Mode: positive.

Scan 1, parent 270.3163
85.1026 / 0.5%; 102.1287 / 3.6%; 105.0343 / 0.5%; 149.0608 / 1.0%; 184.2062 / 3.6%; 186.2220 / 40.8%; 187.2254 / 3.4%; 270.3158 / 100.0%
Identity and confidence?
Ion formula C18H40N+; adduct and structure open. Class: Organonitrogen compounds. (p = 1.00). Eluted at 6.2 min.
Peaks: 270.3158 C18H40N+ precursor; 186.2220 C12H28N+ (C6H12 lost); 184.2062 C12H26N+ (C6H14 lost); 102.1287 C6H16N+

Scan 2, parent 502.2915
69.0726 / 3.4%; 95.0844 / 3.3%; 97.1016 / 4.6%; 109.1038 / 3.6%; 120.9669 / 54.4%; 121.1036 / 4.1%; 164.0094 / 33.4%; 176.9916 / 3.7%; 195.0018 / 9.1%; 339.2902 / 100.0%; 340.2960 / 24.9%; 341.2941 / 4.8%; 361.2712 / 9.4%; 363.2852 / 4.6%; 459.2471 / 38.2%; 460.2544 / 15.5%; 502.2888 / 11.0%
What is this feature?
[M+Na]+ of LPE 18:1, C23H46NO7P. This ion alone may not settle the call. (p = 0.90). Eluted at 6.5 min.
Peaks: 502.2888 C23H46NNaO7P+ precursor; 339.2902 C21H39O3+; 164.0094 C2H8NNaO4P+; 97.1016 C7H13+

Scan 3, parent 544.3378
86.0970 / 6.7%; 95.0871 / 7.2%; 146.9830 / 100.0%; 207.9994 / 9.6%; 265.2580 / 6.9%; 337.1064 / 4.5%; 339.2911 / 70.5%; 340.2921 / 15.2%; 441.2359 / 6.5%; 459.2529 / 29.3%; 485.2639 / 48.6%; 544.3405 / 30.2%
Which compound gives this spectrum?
C26H52NNaO7P+; most likely C26H52NO7P as [M+Na]+. No structure assigned. Class: Glycerophospholipids. (p = 0.96). Eluted at 6.6 min.
Peaks: 544.3405 C26H52NNaO7P+ precursor; 339.2911 C21H39O3+; 207.9994 C3H8NNaO6P+; 146.9830 C2H5NaO4P+; 86.0970 C5H12N+

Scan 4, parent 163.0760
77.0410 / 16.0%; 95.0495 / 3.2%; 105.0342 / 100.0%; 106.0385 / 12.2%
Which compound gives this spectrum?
Ion formula C10H11O2+; adduct and structure open. (p = 1.00). Eluted at 6.6 min.
Ranked candidates: 0.21 Allyl benzoate, C=CCOC(=O)c1ccccc1 as [M+H]+; 0.11 Benzoylacetone, CC(=O)CC(=O)c1ccccc1 as [M+H]+; 0.06 3-hydroxypropyl benzoate, O=C(OCCCO)c1ccccc1 as [M+H-H2O]+; 0.62 other
Peaks: 105.0342 C7H5O+ (C3H6O lost)

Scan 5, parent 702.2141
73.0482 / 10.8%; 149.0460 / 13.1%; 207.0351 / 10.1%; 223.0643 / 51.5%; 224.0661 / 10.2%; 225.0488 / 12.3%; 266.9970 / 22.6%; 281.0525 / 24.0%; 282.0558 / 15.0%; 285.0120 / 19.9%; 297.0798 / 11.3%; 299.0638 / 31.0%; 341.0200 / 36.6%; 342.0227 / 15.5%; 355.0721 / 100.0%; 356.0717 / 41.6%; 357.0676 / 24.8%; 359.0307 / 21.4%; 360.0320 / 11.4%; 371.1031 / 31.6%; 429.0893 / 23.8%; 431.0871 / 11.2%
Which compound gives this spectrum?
Not annotated. Eluted at 9.6 min.

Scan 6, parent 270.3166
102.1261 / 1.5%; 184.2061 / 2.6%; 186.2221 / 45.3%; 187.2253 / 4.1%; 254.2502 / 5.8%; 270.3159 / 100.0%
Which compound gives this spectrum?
Ion formula C18H40N+; adduct and structure open. Class: Organonitrogen compounds. (p = 1.00). Eluted at 12.1 min.
Peaks: 270.3159 C18H40N+ precursor; 186.2221 C12H28N+ (C6H12 lost); 184.2061 C12H26N+ (C6H14 lost)

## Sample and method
Source: Homo sapiens
Mass spectrometer: maXis
Clinical group: pregnant
Material: vaginal swab
Treatment: before probiotic supplement
Method: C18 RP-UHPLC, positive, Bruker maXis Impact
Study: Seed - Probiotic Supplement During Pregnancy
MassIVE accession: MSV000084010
